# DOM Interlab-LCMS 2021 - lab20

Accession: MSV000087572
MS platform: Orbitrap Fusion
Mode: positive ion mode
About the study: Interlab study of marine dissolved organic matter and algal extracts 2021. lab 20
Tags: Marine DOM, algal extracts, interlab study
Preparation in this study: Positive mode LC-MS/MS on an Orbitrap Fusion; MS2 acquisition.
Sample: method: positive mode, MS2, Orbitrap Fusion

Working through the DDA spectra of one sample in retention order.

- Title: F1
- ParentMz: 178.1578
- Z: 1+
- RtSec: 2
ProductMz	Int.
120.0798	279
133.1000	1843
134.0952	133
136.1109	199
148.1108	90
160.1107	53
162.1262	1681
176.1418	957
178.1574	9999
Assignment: C12H20N+; most likely C12H19N as [M+H]+. No structure assigned. Class: Benzene and substituted derivatives.
Annotated peaks: 178.1574 C12H20N+ (precursor); 162.1262 C11H16N+ (loss of CH4); 148.1108 C10H14N+ (loss of C2H6); 136.1109 C9H14N+ (loss of C3H6); 134.0952 C9H12N+ (loss of C3H8); 133.1000 C10H13+ (loss of C2H7N); 120.0798 C8H10N+ (loss of C4H10)
Possible structures for C12H19N [M+H]+ (probability): 2,6-Diisopropylaniline, CC(C)c1cccc(C(C)C)c1N (0.31); other (0.69)

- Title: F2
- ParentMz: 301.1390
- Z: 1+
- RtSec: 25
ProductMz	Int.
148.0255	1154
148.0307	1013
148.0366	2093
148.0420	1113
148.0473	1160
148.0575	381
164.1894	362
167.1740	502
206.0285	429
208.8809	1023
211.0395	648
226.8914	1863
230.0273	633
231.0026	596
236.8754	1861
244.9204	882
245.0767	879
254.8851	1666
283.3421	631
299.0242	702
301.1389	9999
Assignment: Not annotated.

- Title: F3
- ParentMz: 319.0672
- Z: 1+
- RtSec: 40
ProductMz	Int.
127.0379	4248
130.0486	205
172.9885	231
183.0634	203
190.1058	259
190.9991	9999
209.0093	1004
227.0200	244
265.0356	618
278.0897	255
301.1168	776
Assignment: C9H19O10S+; most likely C9H18O10S as [M+H]+. No structure assigned.
Annotated peaks: 265.0356 C9H13O7S+ (loss of 3 H2O); 209.0093 C6H9O6S+; 190.9991 C6H7O5S+; 127.0379 C6H7O3+
Possible structures for C9H18O10S [M+H]+ (probability): O=S(=O)(O)CC1OC(OCC(O)CO)C(O)C(O)C1O (0.34); O=S(=O)(O)CC1OC(OC(CO)CO)C(O)C(O)C1O (0.11); other (0.55)

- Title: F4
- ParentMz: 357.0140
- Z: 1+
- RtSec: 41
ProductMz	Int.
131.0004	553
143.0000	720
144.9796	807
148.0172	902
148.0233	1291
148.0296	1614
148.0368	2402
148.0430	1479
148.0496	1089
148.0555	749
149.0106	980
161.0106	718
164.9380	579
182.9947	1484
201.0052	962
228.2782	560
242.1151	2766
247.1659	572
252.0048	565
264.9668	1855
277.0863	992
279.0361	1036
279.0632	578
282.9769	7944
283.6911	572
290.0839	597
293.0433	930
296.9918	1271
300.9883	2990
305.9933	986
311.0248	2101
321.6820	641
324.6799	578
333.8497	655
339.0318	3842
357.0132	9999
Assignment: Unassigned.

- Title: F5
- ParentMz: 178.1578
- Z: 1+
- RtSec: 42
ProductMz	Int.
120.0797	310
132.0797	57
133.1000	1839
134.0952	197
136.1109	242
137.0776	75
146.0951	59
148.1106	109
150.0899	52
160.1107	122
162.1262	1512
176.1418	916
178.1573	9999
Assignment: C12H20N+; most likely C12H19N as [M+H]+. No structure assigned. Class: Benzene and substituted derivatives.
Annotated peaks: 178.1573 C12H20N+ (precursor); 162.1262 C11H16N+ (loss of CH4); 148.1106 C10H14N+ (loss of C2H6); 136.1109 C9H14N+ (loss of C3H6); 134.0952 C9H12N+ (loss of C3H8); 133.1000 C10H13+ (loss of C2H7N); 120.0797 C8H10N+ (loss of C4H10)
Possible structures for C12H19N [M+H]+ (probability): 2,6-Diisopropylaniline, CC(C)c1cccc(C(C)C)c1N (0.31); other (0.69)

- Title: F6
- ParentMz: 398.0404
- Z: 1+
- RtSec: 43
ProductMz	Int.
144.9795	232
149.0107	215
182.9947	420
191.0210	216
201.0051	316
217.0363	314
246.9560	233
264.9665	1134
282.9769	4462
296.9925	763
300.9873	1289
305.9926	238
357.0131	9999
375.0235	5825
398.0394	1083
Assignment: Not annotated.

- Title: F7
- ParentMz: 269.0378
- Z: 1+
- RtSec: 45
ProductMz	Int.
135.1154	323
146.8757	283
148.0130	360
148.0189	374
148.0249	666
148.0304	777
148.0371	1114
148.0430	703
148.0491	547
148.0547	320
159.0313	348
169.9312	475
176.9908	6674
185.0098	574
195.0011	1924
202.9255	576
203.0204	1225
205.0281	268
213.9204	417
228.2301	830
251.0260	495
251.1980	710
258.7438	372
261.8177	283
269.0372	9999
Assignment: C6H15NaO8P+; most likely C6H15O8P as [M+Na]+. No structure assigned.
Annotated peaks: 269.0372 C6H15NaO8P+ (precursor); 251.0260 C6H13NaO7P+ (loss of H2O); 195.0011 C3H9NaO6P+ (loss of C3H6O2); 176.9908 C3H7NaO5P+ (loss of C3H8O3)
Possible structures for C6H15O8P [M+Na]+ (probability): glycero-3-phospho-(1'-glycerol), O=P(O)(OCC(O)CO)OCC(O)CO (0.34); bis(1,3-dihydroxypropan-2-yl) hydrogen phosphate, O=P(O)(OC(CO)CO)OC(CO)CO (0.04); other (0.62)

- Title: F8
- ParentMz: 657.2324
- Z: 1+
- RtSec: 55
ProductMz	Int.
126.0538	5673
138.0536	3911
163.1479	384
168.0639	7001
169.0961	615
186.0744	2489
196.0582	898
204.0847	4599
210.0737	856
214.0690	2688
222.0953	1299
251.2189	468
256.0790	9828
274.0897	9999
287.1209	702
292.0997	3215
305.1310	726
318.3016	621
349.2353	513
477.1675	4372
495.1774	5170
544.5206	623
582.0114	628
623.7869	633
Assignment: Composition C25H41N2O18+; not identified further. Class: Organooxygen compounds.
Annotated peaks: 495.1774 C19H31N2O13+; 477.1675 C19H29N2O12+; 305.1310 C12H21N2O7+; 292.0997 C11H18NO8+; 287.1209 C12H19N2O6+; 274.0897 C11H16NO7+; 256.0790 C11H14NO6+; 222.0953 C8H16NO6+; 214.0690 C9H12NO5+; 210.0737 C10H12NO4+; 204.0847 C8H14NO5+; 196.0582 C9H10NO4+; 186.0744 C8H12NO4+; 169.0961 C8H13N2O2+; 168.0639 C8H10NO3+; 138.0536 C7H8NO2+; 126.0538 C6H8NO2+

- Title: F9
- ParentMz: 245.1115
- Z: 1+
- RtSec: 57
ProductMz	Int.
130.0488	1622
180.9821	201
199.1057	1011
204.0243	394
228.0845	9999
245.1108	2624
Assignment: C10H17N2O5+; most likely C10H16N2O5 as [M+H]+. No structure assigned. Class: Carboxylic acids and derivatives.
Annotated peaks: 245.1108 C10H17N2O5+ (precursor); 228.0845 C10H14NO5+ (loss of NH3); 199.1057 C9H15N2O3+ (loss of CH2O2); 130.0488 C5H8NO3+
Possible structures for C10H16N2O5 [M+H]+ (probability): NC(=O)CCC(C(=O)O)N1CCCC1C(=O)O (in silico) (0.17); other (0.83)

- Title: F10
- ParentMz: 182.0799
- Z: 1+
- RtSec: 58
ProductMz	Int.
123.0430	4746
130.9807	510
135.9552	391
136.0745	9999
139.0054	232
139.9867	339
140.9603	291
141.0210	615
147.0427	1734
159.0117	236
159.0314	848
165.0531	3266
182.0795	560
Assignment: Best structure, with high confidence: Tyrosine, NC(Cc1ccc(O)cc1)C(=O)O (C9H11NO3, [M+H]+). Class: Carboxylic acids and derivatives.
Annotated peaks: 182.0795 C9H12NO3+ (precursor); 165.0531 C9H9O3+ (loss of NH3); 147.0427 C9H7O2+ (loss of H2O + NH3); 136.0745 C8H10NO+ tyrosine immonium; 123.0430 C7H7O2+ (loss of C2H5NO)
Possible structures for C9H11NO3 [M+H]+ (probability): Tyrosine, NC(Cc1ccc(O)cc1)C(=O)O (0.91); other (0.09)

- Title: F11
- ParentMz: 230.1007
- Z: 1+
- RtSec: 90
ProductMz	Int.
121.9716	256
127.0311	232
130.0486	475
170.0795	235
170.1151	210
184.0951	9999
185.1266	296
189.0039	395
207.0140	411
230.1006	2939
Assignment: Composition C10H16NO5+; not identified further. Class: Carboxylic acids and derivatives.
Annotated peaks: 230.1006 C10H16NO5+ (precursor); 184.0951 C9H14NO3+ (loss of CH2O2); 130.0486 C5H8NO3+
Possible structures for C10H15NO5 [M+H]+ (probability): 2-(2-methylbut-2-enoylamino)pentanedioic acid, CC=C(C)C(=O)NC(CCC(=O)O)C(=O)O (0.08); CC(C)C(C(=O)O)N1C(=O)CCC1C(=O)O (in silico) (0.07); CC(C)C(C(=O)O)N1CC(C(=O)O)CC1=O (0.06); other (0.79)

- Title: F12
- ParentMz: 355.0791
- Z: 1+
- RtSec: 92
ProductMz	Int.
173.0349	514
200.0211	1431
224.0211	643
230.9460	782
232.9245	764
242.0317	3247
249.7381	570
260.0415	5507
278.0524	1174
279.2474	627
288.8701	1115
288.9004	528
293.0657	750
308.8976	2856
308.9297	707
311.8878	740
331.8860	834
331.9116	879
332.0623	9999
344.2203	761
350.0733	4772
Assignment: No annotation.

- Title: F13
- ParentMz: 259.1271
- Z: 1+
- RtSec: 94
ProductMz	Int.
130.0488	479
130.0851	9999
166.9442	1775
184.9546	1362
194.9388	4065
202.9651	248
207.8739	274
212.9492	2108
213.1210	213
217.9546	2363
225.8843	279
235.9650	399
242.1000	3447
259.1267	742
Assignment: C11H19N2O5+; most likely C11H18N2O5 as [M+H]+. No structure assigned. Class: Carboxylic acids and derivatives.
Annotated peaks: 259.1267 C11H19N2O5+ (precursor); 242.1000 C11H16NO5+ (loss of NH3); 130.0851 C6H12NO2+; 130.0488 C5H8NO3+

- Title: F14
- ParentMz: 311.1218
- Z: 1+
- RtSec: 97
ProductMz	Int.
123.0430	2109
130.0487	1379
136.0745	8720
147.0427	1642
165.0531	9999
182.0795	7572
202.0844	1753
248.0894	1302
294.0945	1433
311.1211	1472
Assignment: Neutral formula C14H18N2O6 ([M+H]+); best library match Glutamyltyrosine, SMILES NC(CCC(O)=NC(Cc1ccc(O)cc1)C(=O)O)C(=O)O. (Carboxylic acids and derivatives).
Annotated peaks: 311.1211 C14H19N2O6+ (precursor); 294.0945 C14H16NO6+ (loss of NH3); 248.0894 C13H14NO4+ (loss of CH5NO2); 202.0844 C12H12NO2+; 182.0795 C9H12NO3+; 165.0531 C9H9O3+ from *C(Cc1ccc(O)cc1)C(=O)O; 147.0427 C9H7O2+; 136.0745 C8H10NO+ tyrosine immonium; 130.0487 C5H8NO3+; 123.0430 C7H7O2+

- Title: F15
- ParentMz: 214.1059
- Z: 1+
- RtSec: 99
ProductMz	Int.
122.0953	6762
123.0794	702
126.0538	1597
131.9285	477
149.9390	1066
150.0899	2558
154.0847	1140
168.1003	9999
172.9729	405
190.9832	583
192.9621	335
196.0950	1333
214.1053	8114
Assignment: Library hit: kainic acid; C10H15NO4; [M+H]+; C=C(C)C1CNC(C(=O)O)C1CC(=O)O. Class: Organic acids and derivatives > Carboxylic acids and derivatives.
Annotated peaks: 214.1053 C10H16NO4+ (precursor); 196.0950 C10H14NO3+ (loss of H2O); 168.1003 C9H14NO2+ (loss of CH2O2); 154.0847 C8H12NO2+ from *C1C(C(=C)C)CNC1C(=O)O; 150.0899 C9H12NO+ (loss of CH2O2 + H2O); 126.0538 C6H8NO2+ (loss of C4H8O2); 123.0794 C8H11O+ (loss of C2H5NO3); 122.0953 C8H12N+ (loss of C2H4O4)

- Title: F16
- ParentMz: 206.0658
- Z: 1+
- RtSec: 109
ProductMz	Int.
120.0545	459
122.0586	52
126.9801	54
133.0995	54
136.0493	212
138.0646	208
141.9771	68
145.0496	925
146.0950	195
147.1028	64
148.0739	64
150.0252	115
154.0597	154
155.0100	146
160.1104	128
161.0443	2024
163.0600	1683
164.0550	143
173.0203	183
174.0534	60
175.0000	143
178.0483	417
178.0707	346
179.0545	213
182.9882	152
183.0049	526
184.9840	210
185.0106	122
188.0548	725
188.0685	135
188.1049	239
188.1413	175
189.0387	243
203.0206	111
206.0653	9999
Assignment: C8H8N5O2+; most likely C8H7N5O2 as [M+H]+. No structure assigned. Class: Pteridines and derivatives.
Annotated peaks: 206.0653 C8H8N5O2+ (precursor); 189.0387 C8H5N4O2+ (loss of NH3); 188.0548 C8H6N5O+ (loss of H2O); 179.0545 C7H7N4O2+ (loss of HCN); 178.0707 C7H8N5O+ (loss of CO); 164.0550 C6H6N5O+ (loss of C2H2O); 163.0600 C7H7N4O+ (loss of HNCO); 161.0443 C7H5N4O+ (loss of CH3NO); 145.0496 C7H5N4+ (loss of CH3NO2); 138.0646 C6H8N3O+ (loss of C2N2O); 136.0493 C6H6N3O+ (loss of C2H2N2O); 120.0545 C6H6N3+ (loss of C2H2N2O2)
Possible structures for C8H7N5O2 [M+H]+ (probability): 6-acetyl-2-amino-3H-pteridin-4-one, CC(=O)c1cnc2nc(N)[nH]c(=O)c2n1 (0.28); 7-acetyl-2-amino-3H-pteridin-4-one, CC(=O)c1cnc2c(=O)[nH]c(N)nc2n1 (0.11); fpreQ1, NC1=NC(=O)C2=C(CNC=O)C=NC2=N1 (0.11); other (0.50)

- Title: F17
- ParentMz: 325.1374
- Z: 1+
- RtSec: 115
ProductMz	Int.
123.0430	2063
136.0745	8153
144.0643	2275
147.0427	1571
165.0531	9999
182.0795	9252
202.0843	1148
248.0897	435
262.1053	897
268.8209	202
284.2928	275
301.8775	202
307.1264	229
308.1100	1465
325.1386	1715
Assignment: Level 3: related to the [M+H]+ ion of Glutamyltyrosine, NC(CCC(O)=NC(Cc1ccc(O)cc1)C(=O)O)C(=O)O, with +CH2 (+14.0157 Da). (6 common, 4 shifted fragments) That gives C15H20N2O6 ([M+H]+). Probably one more CH2 (methylated form or homolog); the site is not known. Treat the relationship as a lead only.
Annotated peaks: 325.1386 C15H21N2O6+ (precursor); 308.1100 C15H18NO6+ (loss of NH3); 307.1264 C15H19N2O5+ (loss of H2O); 262.1053 C14H16NO4+ (loss of CH5NO2); 248.0897 C13H14NO4+ (loss of C2H7NO2); 202.0843 C12H12NO2+; 182.0795 C9H12NO3+; 165.0531 C9H9O3+; 147.0427 C9H7O2+; 144.0643 C6H10NO3+; 136.0745 C8H10NO+; 123.0430 C7H7O2+

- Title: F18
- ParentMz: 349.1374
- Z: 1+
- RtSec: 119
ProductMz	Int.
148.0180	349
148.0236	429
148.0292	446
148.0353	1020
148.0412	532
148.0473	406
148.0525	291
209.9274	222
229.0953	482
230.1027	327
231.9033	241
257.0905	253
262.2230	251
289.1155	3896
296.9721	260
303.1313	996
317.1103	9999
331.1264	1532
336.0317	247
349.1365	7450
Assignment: C17H21N2O6+; most likely C17H20N2O6 as [M+H]+. No structure assigned.
Annotated peaks: 349.1365 C17H21N2O6+ (precursor); 331.1264 C17H19N2O5+ (loss of H2O); 317.1103 C16H17N2O5+ (loss of CH4O); 303.1313 C16H19N2O4+ (loss of CH2O2); 289.1155 C15H17N2O4+ (loss of C2H4O2); 229.0953 C13H13N2O2+; 148.0236 C4H6NO5+
